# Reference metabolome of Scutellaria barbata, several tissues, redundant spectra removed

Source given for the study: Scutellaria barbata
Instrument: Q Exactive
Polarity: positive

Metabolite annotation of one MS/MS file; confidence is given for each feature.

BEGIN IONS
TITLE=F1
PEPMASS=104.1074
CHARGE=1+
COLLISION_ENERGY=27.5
58.0660 5 C3H8N+ dimethyliminium
59.0738 2
60.0816 48 C3H10N+ protonated trimethylamine
104.1074 100 C5H14NO+ (precursor)
END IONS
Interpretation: Choline, C[N+](C)(C)CCO; C5H14NO, [M]+. No standard was run. Class: Organonitrogen compounds. Estimated probability 0.93.
Structure candidates for C5H14NO [M]+, most likely first: Choline, C[N+](C)(C)CCO 0.93 | something else 0.07

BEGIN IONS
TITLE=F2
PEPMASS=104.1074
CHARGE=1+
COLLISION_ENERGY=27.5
58.0659 5 C3H8N+ dimethyliminium
59.0737 2
60.0816 47 C3H10N+ protonated trimethylamine
104.1073 100 C5H14NO+ (precursor)
END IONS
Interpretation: Choline, C[N+](C)(C)CCO; C5H14NO, [M]+. No standard was run. Class: Organonitrogen compounds. Estimated probability 0.93.
Structure candidates for C5H14NO [M]+, most likely first: Choline, C[N+](C)(C)CCO 0.93 | something else 0.07

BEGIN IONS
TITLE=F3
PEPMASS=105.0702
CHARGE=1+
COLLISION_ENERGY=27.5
51.0238 1
53.0394 5 C4H5+
65.0393 1
77.0393 7 C6H5+
79.0549 50 C6H7+
95.0496 25
103.0546 30
105.0702 100 C8H9+ (precursor)
END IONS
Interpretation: Composition C8H9+; not identified further. Estimated probability 1.00.

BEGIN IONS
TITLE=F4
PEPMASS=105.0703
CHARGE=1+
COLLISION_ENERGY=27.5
51.0238 1
53.0395 5 C4H5+
65.0393 2
77.0393 6 C6H5+
79.0549 51 C6H7+
95.0497 25
103.0546 28
105.0703 100 C8H9+ (precursor)
END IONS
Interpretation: Composition C8H9+; not identified further. Estimated probability 1.00.

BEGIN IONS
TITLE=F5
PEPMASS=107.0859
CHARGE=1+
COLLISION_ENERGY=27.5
53.0393 5 C4H5+
65.0394 18 C5H5+
67.0549 8 C5H7+
79.0549 70 C6H7+
80.0501 12
80.0580 3
91.0547 100 C7H7+
92.0575 3
92.0626 5
93.0579 11
95.0497 10
105.0452 4
105.0703 25
107.0860 22 C8H11+ (precursor)
END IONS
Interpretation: Composition C8H11+; not identified further. Estimated probability 1.00.
Structure candidates for C8H12O [M+H-H2O]+, most likely first: 2,5-dimethylcyclohexa-2,4-dien-1-ol, CC1=CC=C(C)C(O)C1 0.07 | 1,5-dimethylcyclohexa-2,4-dien-1-ol, CC1=CC=CC(C)(O)C1 0.06 | 1,4-dimethylcyclohexa-2,4-dien-1-ol, CC1=CCC(C)(O)C=C1 0.05 | something else 0.82

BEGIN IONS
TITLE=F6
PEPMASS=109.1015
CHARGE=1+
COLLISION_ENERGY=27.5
55.0551 11 C4H7+
65.0394 4
67.0550 100 C5H7+
69.0707 5 C5H9+
79.0549 10 C6H7+
81.0705 31 C6H9+
107.0861 3
109.1015 38 C8H13+ (precursor)
END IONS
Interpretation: Composition C8H13+; not identified further. Estimated probability 1.00.

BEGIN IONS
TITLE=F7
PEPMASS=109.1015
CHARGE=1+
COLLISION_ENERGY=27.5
53.0394 3
55.0551 11 C4H7+
65.0394 5 C5H5+
67.0550 100 C5H7+
69.0707 6 C5H9+
79.0549 9 C6H7+
81.0341 3
81.0705 28 C6H9+
107.0859 3
109.1015 35 C8H13+ (precursor)
END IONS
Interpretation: Composition C8H13+; not identified further. Estimated probability 1.00.

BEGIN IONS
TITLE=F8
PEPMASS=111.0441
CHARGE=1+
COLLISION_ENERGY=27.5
55.0551 100 C4H7+
65.0393 10 C5H5+
67.0551 8 C5H7+
68.0501 5
69.0343 89 C4H5O+
83.0498 66 C5H7O+
111.0445 19 C6H7O2+ (precursor)
END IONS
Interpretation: C6H7O2+; most likely C6H6O2 as [M+H]+. No structure assigned. Estimated probability 0.93.
Structure candidates for C6H6O2 [M+H]+, most likely first: 2-Furanacetaldehyde, O=CCc1ccco1 0.39 | Hydroquinone, Oc1ccc(O)cc1 0.05 | Resorcinol, Oc1cccc(O)c1 0.04 | 2-(furan-3-yl)acetaldehyde, O=CCc1ccoc1 0.03 | something else 0.49

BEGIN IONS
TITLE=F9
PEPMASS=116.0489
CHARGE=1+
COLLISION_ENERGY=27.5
63.0238 4 C5H3+
65.0393 2
70.0659 6
89.0391 83 C7H5+
90.0424 2
116.0497 100 C8H6N+ (precursor)
END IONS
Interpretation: Composition C8H6N+; not identified further. Estimated probability 1.00.

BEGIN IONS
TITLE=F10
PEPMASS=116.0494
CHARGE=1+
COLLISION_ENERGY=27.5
63.0237 3
89.0391 85 C7H5+
90.0343 4 C6H4N+
90.0424 2
116.0497 100 C8H6N+ (precursor)
END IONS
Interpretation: Composition C8H6N+; not identified further. Estimated probability 1.00.

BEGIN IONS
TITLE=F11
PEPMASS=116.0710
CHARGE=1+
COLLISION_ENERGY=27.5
56.0503 91 C3H6N+
70.0659 9 C4H8N+
71.0499 19 C4H7O+
84.0450 100 C4H6NO+
99.0445 7 C5H7O2+
116.0710 3 C5H10NO2+ (precursor)
END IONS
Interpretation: C5H10NO2+; most likely C5H9NO2 as [M+H]+. No structure assigned. Estimated probability 0.95.
Structure candidates for C5H9NO2 [M+H]+, most likely first: 2-methoxy-3,4-dihydro-2H-pyrrol-5-ol, COC1CCC(O)=N1 0.05 | methyl (E)-4-aminobut-2-enoate, COC(=O)C=CCN 0.05 | something else 0.90

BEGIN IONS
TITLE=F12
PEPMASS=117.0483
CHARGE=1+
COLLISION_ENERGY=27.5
58.0659 85 C3H8N+
59.9910 7 CH2NS+
71.9909 8 C2H2NS+
100.0220 14 C4H6NS+
117.0483 100 C4H9N2S+ (precursor)
END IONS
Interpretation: C4H9N2S+; most likely C4H8N2S as [M+H]+. No structure assigned. Estimated probability 0.98.
Structure candidates for C4H8N2S [M+H]+, most likely first: 1,3-diazinane-2-thione, S=C1NCCCN1 0.10 | Allylthiourea, C=CCNC(N)=S 0.09 | something else 0.81

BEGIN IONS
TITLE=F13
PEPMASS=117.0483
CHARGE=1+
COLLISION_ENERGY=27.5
58.0659 85 C3H8N+
59.9910 7 CH2NS+
71.9909 8 C2H2NS+
100.0220 14 C4H6NS+
117.0483 100 C4H9N2S+ (precursor)
END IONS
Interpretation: C4H9N2S+; most likely C4H8N2S as [M+H]+. No structure assigned. Estimated probability 0.98.
Structure candidates for C4H8N2S [M+H]+, most likely first: 1,3-diazinane-2-thione, S=C1NCCCN1 0.10 | Allylthiourea, C=CCNC(N)=S 0.09 | something else 0.81

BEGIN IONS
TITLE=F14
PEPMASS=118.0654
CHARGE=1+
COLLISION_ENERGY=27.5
55.0550 3
58.0659 2
59.0738 1
59.9310 1
62.0244 1
72.0815 17
76.9290 2
76.9336 6
91.0548 44 C7H7+
94.9439 3
95.0497 3
105.0451 2
118.0654 100 C8H8N+ (precursor)
END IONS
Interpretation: Composition C8H8N+; not identified further. Estimated probability 1.00.

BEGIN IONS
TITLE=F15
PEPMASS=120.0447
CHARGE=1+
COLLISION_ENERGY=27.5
65.0394 40 C5H5+
92.0500 100 C6H6N+
93.0533 2
110.0603 3
120.0446 50 C7H6NO+ (precursor)
END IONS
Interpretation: 2-Aminobenzoic acid, Nc1ccccc1C(=O)O; C7H7NO2, [M+H-H2O]+. No standard was run. Estimated probability 0.95.
Structure candidates for C7H7NO2 [M+H-H2O]+, most likely first: 2-Aminobenzoic acid, Nc1ccccc1C(=O)O 0.95 | something else 0.05

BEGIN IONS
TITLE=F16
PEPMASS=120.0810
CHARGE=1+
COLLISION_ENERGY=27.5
65.0394 5 C5H5+
79.0549 2
91.0547 12 C7H7+
92.0499 3
93.0704 19 C7H9+
95.0496 8
103.0546 90 C8H7+
104.0579 3
105.0449 3
120.0809 100 C8H10N+ (precursor)
END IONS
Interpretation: Composition C8H10N+; not identified further. Estimated probability 1.00.

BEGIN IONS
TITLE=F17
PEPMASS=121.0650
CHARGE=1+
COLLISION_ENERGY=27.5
51.0238 2 C4H3+
53.0394 9 C4H5+
55.0187 2 C3H3O+
65.0393 4 C5H5+
67.0549 1
69.9050 1
69.9087 1
77.0393 10 C6H5+
78.0471 1
79.0548 4 C6H7+
81.0341 1
91.0548 50 C7H7+
92.0581 2
93.0704 24 C7H9+
95.0497 42 C6H7O+
96.0531 1
103.0548 11 C8H7+
105.0451 19
105.0702 4
107.0733 6
121.0650 100 C8H9O+ (precursor)
END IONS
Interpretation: Composition C8H9O+; not identified further. Class: Benzene and substituted derivatives. Estimated probability 1.00.

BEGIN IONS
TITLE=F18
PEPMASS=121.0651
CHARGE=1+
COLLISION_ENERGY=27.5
51.0237 2
53.0395 10 C4H5+
55.0188 2
77.0393 13 C6H5+
91.0548 71 C7H7+
92.0582 2
93.0453 3
93.0704 64 C7H9+
95.0497 58 C6H7O+
102.0469 2
103.0546 100 C8H7+
104.0579 4
105.0451 26
121.0650 95 C8H9O+ (precursor)
END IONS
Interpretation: Composition C8H9O+; not identified further. Estimated probability 1.00.
